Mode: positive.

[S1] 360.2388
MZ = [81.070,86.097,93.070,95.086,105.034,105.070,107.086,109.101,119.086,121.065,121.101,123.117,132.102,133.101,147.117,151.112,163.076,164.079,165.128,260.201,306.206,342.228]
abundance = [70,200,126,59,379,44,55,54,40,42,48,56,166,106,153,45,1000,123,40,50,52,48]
ion = ["C6H9+","C5H12N+","C7H9+","C7H11+","C7H5O+","C8H9+","C8H11+","C8H13+","C9H11+","C8H9O+","","C9H15+","C6H14NO2+","C10H13+","C11H15+","C10H15O+","C10H11O2+","","C11H17O+","C17H26NO+","C18H28NO3+","C18H32NO5+"]
Interpretation: Best ion formula, uncertain: C18H34NO6+. Another ion of the same compound would help confirm this. Confidence 0.81. Retention time: 166 s.

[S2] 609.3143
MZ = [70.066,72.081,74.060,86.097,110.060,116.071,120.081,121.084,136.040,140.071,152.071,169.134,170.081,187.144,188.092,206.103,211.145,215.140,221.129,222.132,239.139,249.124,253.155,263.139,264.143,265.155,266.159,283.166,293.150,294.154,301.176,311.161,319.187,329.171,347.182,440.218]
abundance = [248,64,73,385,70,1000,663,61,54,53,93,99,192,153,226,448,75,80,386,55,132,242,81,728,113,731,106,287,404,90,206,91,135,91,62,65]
ion = ["C4H8N+","C4H10N+","C3H8NO+","C5H12N+","C6H8NO+","C5H10NO2+","C8H10N+","","C7H6NO2+","C7H10NO2+","C8H10NO2+","C9H17N2O+","C8H12NO3+","C9H19N2O2+","C8H14NO4+","C8H16NO5+","C11H19N2O2+","C10H19N2O3+","C12H17N2O2+","","C12H19N2O3+","C13H17N2O3+","C13H21N2O3+","C14H19N2O3+","","C14H21N2O3+","","C14H23N2O4+","C15H21N2O4+","","C14H25N2O5+","C15H23N2O5+","C14H27N2O6+","C15H25N2O6+","C15H27N2O7+",""]
Interpretation: Ion C29H45N4O10+, likely [M+H]+ of C29H44N4O10; structure open. Class: Carboxylic acids and derivatives. Confidence 0.91. Retention time: 166 s.

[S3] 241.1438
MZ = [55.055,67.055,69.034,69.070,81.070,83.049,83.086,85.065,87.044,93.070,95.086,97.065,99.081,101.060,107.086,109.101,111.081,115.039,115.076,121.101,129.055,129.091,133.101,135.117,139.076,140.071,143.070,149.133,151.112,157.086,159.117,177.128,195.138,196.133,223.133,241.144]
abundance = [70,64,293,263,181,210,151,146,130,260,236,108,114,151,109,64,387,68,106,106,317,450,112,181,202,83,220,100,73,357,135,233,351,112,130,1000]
ion = ["C4H7+","C5H7+","C4H5O+","C5H9+","C6H9+","C5H7O+","C6H11+","C5H9O+","C4H7O2+","C7H9+","C7H11+","C6H9O+","C6H11O+","C5H9O2+","C8H11+","C8H13+","C7H11O+","C5H7O3+","C6H11O2+","","C6H9O3+","C7H13O2+","C10H13+","C10H15+","C8H11O2+","","C7H11O3+","C11H17+","C10H15O+","C8H13O3+","C12H15+","C12H17O+","C12H19O2+","","C13H19O3+","C13H21O4+ (precursor)"]
Interpretation: Ion C13H21O4+, likely [M+H]+ of C13H20O4; structure open. Confidence 0.90. Retention time: 168 s.

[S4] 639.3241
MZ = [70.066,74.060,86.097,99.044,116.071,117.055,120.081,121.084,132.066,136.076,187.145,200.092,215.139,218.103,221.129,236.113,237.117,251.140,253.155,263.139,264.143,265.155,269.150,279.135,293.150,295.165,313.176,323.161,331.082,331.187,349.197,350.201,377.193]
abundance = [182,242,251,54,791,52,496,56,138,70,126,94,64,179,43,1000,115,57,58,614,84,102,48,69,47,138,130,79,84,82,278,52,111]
ion = ["C4H8N+","C3H8NO+","C5H12N+","C5H7O2+","C5H10NO2+","C5H9O3+","C8H10N+","","C5H10NO3+","C8H10NO+","C9H19N2O2+","C9H14NO4+","C10H19N2O3+","C9H16NO5+","C12H17N2O2+","C9H18NO6+","","C13H19N2O3+","C13H21N2O3+","C14H19N2O3+","","C14H21N2O3+","C13H21N2O4+","C14H19N2O4+","C15H21N2O4+","C15H23N2O4+","C15H25N2O5+","C16H23N2O5+","","C15H27N2O6+","C15H29N2O7+","","C16H29N2O8+"]
Interpretation: Ion C30H47N4O11+, likely [M+H]+ of C30H46N4O11; structure open. Class: Carboxylic acids and derivatives. Confidence 0.98. Retention time: 169 s.
Candidates for C30H46N4O11 [M+H]+, with the chance of each: CC(C)CC(NC(=O)C(NCC(=O)C(O)C(O)C(O)CO)C(C)O)C(=O)NC(Cc1ccccc1)C(=O)N1CCCC1C(=O)O (in silico), p=0.07; CCC(C)C(NC(=O)C(NCC(=O)C(O)C(O)C(O)CO)C(C)O)C(=O)NC(Cc1ccccc1)C(=O)N1CCCC1C(=O)O (in silico), p=0.07; none of these, p=0.86

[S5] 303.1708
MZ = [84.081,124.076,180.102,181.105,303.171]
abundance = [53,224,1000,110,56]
ion = ["C5H10N+","C7H10NO+","C10H14NO2+","","C17H23N2O3+ (precursor)"]
Interpretation: Best ion formula, uncertain: C17H23N2O3+. Confidence 0.53. Retention time: 170 s.

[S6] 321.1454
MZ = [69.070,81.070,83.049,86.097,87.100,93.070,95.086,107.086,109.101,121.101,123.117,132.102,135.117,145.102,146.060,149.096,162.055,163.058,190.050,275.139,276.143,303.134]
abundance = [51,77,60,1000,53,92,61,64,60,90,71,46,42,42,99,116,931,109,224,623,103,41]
ion = ["C5H9+","C6H9+","C5H7O+","C5H12N+","","C7H9+","C7H11+","C8H11+","C8H13+","","C9H15+","C6H14NO2+","C10H15+","C11H13+","C9H8NO+","C10H13O+","C9H8NO2+","","C10H8NO3+","C15H19N2O3+","","C16H19N2O4+"]
Interpretation: Ion C16H21N2O5+, likely [M+H]+ of C16H20N2O5; structure open. Class: Carboxylic acids and derivatives. Confidence 0.97. Retention time: 172 s.

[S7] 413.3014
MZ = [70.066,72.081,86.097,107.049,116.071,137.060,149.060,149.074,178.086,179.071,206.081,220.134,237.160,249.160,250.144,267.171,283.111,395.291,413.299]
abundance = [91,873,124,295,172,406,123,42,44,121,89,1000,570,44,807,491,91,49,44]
ion = ["C4H8N+","C4H10N+","C5H12N+","C7H7O+","C5H10NO2+","C8H9O2+","C9H9O2+","","C10H12NO2+","C10H11O3+","C11H12NO3+","C13H18NO2+","C13H21N2O2+","","","C14H23N2O3+","","C22H39N2O4+","C22H41N2O5+ (precursor)"]
Interpretation: Best ion formula, uncertain: C22H41N2O5+. Confidence 0.53. Retention time: 172 s.

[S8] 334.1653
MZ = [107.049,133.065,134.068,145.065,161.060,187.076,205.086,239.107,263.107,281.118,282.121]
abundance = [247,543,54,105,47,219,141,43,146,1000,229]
ion = ["C7H7O+","C9H9O+","","C10H9O+","C10H9O2+","C12H11O2+","C12H13O3+","C16H15O2+","C18H15O2+","C18H17O3+",""]
Interpretation: Ion C18H24NO5+, likely [M+NH4]+ of C18H20O5; structure open. Confidence 0.97. Retention time: 174 s.

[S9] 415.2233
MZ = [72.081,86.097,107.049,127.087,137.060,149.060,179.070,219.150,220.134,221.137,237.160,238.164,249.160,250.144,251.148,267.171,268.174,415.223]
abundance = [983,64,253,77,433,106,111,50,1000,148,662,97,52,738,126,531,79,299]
ion = ["C4H10N+","C5H12N+","C7H7O+","C6H11N2O+","C8H9O2+","C9H9O2+","C10H11O3+","C13H19N2O+","C13H18NO2+","","C13H21N2O2+","","C14H21N2O2+","C14H20NO3+","","C14H23N2O3+","","C23H31N2O5+ (precursor)"]
Interpretation: Ion C23H31N2O5+, likely [M+H]+ of C23H30N2O5; structure open. Class: Phenols. Confidence 1.00. Retention time: 175 s.
Candidates for C23H30N2O5 [M+H]+, with the chance of each: COc1cc(CCC(=O)NCCCCNC(=O)CCc2ccc(O)cc2)ccc1O (in silico), p=0.21; none of these, p=0.79

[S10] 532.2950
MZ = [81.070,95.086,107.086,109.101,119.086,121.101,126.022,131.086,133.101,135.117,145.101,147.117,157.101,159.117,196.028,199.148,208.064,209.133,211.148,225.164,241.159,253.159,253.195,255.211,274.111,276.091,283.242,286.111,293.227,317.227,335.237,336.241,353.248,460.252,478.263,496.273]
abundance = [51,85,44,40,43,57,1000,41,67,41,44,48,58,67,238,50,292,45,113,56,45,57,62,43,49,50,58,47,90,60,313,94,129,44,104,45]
ion = ["C6H9+","C7H11+","C8H11+","C8H13+","C9H11+","","C2H8NO3S+","C10H11+","C10H13+","C10H15+","C11H13+","C11H15+","C12H13+","C12H15+","C5H10NO5S+","C15H19+","C7H14NO4S+","C16H17+","C16H19+","C17H21+","C17H21O+","C18H21O+","C19H25+","C19H27+","C12H20NO4S+","C11H18NO5S+","C21H31+","C13H20NO4S+","","C24H29+","C24H31O+","","C24H33O2+","C26H38NO4S+","C26H40NO5S+","C26H42NO6S+"]
Interpretation: Ion C26H46NO8S+, likely [M+H]+ of C26H45NO8S; structure open. Class: Steroids and steroid derivatives. Confidence 0.98. Retention time: 175 s.
Candidates for C26H45NO8S [M+H]+, with the chance of each: CC(CCC(=O)NCCS(=O)(=O)O)C1CCC2(O)C3C(O)CC4CC(O)CC(O)C4(C)C3CCC12C, p=0.04; CC(CCC(=O)NCCS(=O)(=O)O)C1CCC2C3C(O)C(O)C4CC(O)CCC4(C)C3CC(O)C12C (in silico), p=0.03; CC(CCC(=O)NCCS(=O)(=O)O)C1C(O)CC2C3C(O)C(O)C4CC(O)CCC4(C)C3CCC21C (in silico), p=0.03; none of these, p=0.90

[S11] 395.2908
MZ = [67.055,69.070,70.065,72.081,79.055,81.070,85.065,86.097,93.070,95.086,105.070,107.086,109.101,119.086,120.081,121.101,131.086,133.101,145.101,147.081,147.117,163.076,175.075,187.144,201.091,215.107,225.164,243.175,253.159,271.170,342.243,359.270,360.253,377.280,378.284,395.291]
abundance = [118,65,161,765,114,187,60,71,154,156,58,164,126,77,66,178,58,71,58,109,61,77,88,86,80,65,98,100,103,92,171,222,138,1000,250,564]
ion = ["C5H7+","C5H9+","C4H8N+","C4H10N+","C6H7+","C6H9+","C5H9O+","C5H12N+","C7H9+","C7H11+","C8H9+","C8H11+","C8H13+","C9H11+","C8H10N+","","C10H11+","C10H13+","C11H13+","C10H11O+","C11H15+","C10H11O2+","C11H11O2+","C9H19N2O2+","C13H13O2+","C14H15O2+","","","","","C22H32NO2+","C22H35N2O2+","C22H34NO3+","C22H37N2O3+","","C22H39N2O4+ (precursor)"]
Interpretation: Ion C22H39N2O4+, likely [M+H]+ of C22H38N2O4; structure open. Confidence 0.88. Retention time: 175 s.

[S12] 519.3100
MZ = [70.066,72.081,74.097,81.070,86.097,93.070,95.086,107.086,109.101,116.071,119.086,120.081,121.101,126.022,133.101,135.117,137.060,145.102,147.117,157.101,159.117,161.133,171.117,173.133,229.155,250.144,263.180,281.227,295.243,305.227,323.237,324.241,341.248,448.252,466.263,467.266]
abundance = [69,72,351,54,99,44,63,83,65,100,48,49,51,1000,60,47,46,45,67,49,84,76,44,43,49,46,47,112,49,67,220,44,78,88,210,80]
ion = ["C4H8N+","C4H10N+","C4H12N+","C6H9+","C5H12N+","C7H9+","C7H11+","C8H11+","C8H13+","C5H10NO2+","C9H11+","C8H10N+","","C2H8NO3S+","C10H13+","C10H15+","C8H9O2+","C11H13+","C11H15+","C12H13+","C12H15+","C12H17+","C13H15+","C13H17+","C11H21N2O3+","C14H20NO3+","","C21H29+","C22H31+","","","","C23H33O2+","C25H38NO4S+","C25H40NO5S+",""]
Interpretation: Ion C25H47N2O7S+, likely [M+NH4]+ of C25H43NO7S; structure open. Class: Steroids and steroid derivatives. Confidence 0.92. Retention time: 175 s.
Candidates for C25H43NO7S [M+NH4]+, with the chance of each: CC(CC(=O)NCCS(=O)(=O)O)C1CCC2C3C(O)CC4CC(O)CCC4(C)C3CC(O)C12C, p=0.16; CC(CC(=O)NCCS(=O)(=O)O)C1CCC2C3C(O)C(O)C4CC(O)CCC4(C)C3CCC12C (in silico), p=0.12; CC12CCC(O)CC1CC(O)C1C2CC(O)C2(C)C(CCCC(=O)NCCS(=O)(=O)O)CCC12, p=0.04; none of these, p=0.68

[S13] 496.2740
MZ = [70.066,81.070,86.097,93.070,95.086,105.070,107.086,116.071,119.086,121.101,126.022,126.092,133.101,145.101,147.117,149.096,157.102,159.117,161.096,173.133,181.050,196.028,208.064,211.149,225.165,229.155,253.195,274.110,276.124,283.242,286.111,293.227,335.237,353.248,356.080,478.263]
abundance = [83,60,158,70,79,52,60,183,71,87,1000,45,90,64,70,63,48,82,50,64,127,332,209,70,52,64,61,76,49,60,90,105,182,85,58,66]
ion = ["C4H8N+","C6H9+","C5H12N+","C7H9+","C7H11+","C8H9+","C8H11+","C5H10NO2+","C9H11+","","C2H8NO3S+","C7H12NO+","C10H13+","C11H13+","C11H15+","C10H13O+","C12H13+","C12H15+","C11H13O+","C13H17+","C9H9O4+","C5H10NO5S+","C7H14NO4S+","C16H19+","C17H21+","","C19H25+","","C15H18NO4+","C21H31+","C13H20NO4S+","C22H29+","C24H31O+","C24H33O2+","","C26H40NO5S+"]
Interpretation: Composition C26H42NO6S+; not identified further. Class: Steroids and steroid derivatives. Confidence 0.99. Retention time: 176 s.

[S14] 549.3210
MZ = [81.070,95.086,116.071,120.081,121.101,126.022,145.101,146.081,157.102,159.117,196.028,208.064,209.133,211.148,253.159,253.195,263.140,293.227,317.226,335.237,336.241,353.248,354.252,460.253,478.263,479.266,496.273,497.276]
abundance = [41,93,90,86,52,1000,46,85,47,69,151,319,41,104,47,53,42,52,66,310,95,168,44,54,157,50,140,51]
ion = ["C6H9+","C7H11+","C5H10NO2+","C8H10N+","","C2H8NO3S+","C11H13+","C6H12NO3+","C12H13+","C12H15+","C5H10NO5S+","C7H14NO4S+","","C16H19+","","C19H25+","C14H19N2O3+","","C16H33N2O2S+","","","","","C26H38NO4S+","C26H40NO5S+","","C26H42NO6S+",""]
Interpretation: Composition C26H49N2O8S+; not identified further. Another ion of the same compound would help confirm this. Confidence 0.94. Retention time: 177 s.

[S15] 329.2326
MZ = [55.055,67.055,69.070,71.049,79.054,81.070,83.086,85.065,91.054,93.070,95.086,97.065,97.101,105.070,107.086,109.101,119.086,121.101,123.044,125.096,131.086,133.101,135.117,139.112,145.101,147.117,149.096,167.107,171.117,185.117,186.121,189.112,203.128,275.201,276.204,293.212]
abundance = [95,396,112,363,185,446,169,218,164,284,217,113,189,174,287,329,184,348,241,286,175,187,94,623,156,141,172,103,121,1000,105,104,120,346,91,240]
ion = ["C4H7+","C5H7+","C5H9+","C4H7O+","C6H7+","C6H9+","C6H11+","C5H9O+","C7H7+","C7H9+","C7H11+","C6H9O+","C7H13+","C8H9+","C8H11+","C8H13+","C9H11+","","C7H7O2+","C8H13O+","C10H11+","C10H13+","C10H15+","C9H15O+","C11H13+","C11H15+","C10H13O+","C10H15O2+","C13H15+","C10H17O3+","","C9H17O4+","C10H19O4+","C18H27O2+","","C18H29O3+"]
Interpretation: Best ion formula, uncertain: C18H33O5+. Confidence 0.69. Retention time: 177 s.

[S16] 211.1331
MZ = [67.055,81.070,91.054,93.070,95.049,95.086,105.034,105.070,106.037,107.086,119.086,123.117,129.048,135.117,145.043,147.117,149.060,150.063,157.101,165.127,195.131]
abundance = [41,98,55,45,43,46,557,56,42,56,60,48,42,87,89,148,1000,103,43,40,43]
ion = ["C5H7+","C6H9+","C7H7+","C7H9+","C6H7O+","C7H11+","C7H5O+","C8H9+","","C8H11+","C9H11+","C9H15+","","C10H15+","","C11H15+","C9H9O2+","","C12H13+","C11H17O+",""]
Interpretation: Composition C12H19O3+; not identified further. Confidence 1.00. Retention time: 178 s.

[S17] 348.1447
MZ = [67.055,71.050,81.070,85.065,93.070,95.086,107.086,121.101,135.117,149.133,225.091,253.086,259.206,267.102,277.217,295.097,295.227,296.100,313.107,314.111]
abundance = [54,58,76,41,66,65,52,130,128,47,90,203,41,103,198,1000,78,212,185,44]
ion = ["C5H7+","C4H7O+","C6H9+","C5H9O+","C7H9+","C7H11+","C8H11+","","C10H15+","C11H17+","C15H13O2+","C16H13O3+","","C17H15O3+","","C18H15O4+","","","C18H17O5+",""]
Interpretation: Ion C18H22NO6+, likely [M+NH4]+ of C18H18O6; structure open. Confidence 0.94. Retention time: 179 s.
Candidates for C18H18O6 [M+NH4]+, with the chance of each: O=C(O)CCc1ccc(O)c(-c2cc(CCC(=O)O)ccc2O)c1, p=0.20; 2,2-bis(3-hydroxyphenyl)hexanedioic acid, O=C(O)CCCC(C(=O)O)(c1cccc(O)c1)c1cccc(O)c1, p=0.05; none of these, p=0.75

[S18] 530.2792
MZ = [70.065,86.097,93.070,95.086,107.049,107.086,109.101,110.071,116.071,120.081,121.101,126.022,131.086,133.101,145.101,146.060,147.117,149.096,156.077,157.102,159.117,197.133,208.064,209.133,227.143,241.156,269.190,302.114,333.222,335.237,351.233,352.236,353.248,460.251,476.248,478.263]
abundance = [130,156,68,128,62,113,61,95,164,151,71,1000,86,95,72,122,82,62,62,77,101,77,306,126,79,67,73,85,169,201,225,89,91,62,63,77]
ion = ["C4H8N+","C5H12N+","C7H9+","C7H11+","C7H7O+","C8H11+","C8H13+","","C5H10NO2+","C8H10N+","","C2H8NO3S+","C10H11+","C10H13+","C11H13+","C9H8NO+","C11H15+","C10H13O+","","C12H13+","C12H15+","C15H17+","C7H14NO4S+","C16H17+","C16H19O+","","C19H25O+","","C24H29O+","C24H31O+","C24H31O2+","","C24H33O2+","","C26H38NO5S+",""]
Interpretation: Composition C26H44NO8S+; not identified further. Class: Steroids and steroid derivatives. Confidence 0.98. Retention time: 181 s.
Candidates for C26H43NO8S [M+H]+, with the chance of each: CC(C=CC(=O)NCCS(=O)(=O)O)C1CCC2C3C(O)C(O)C4CC(O)CCC4(C)C3CC(O)C12C, p=0.14; none of these, p=0.86

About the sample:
Organism or sample type: Mus musculus
MS platform: Q Exactive
Study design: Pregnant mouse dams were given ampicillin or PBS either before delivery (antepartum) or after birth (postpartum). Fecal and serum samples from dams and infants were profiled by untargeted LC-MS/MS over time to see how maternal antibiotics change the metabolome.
Method: C18 positive mode DDA Q Exactive
Material: feces
Title: Maternal Infant Mouse Antibiotics
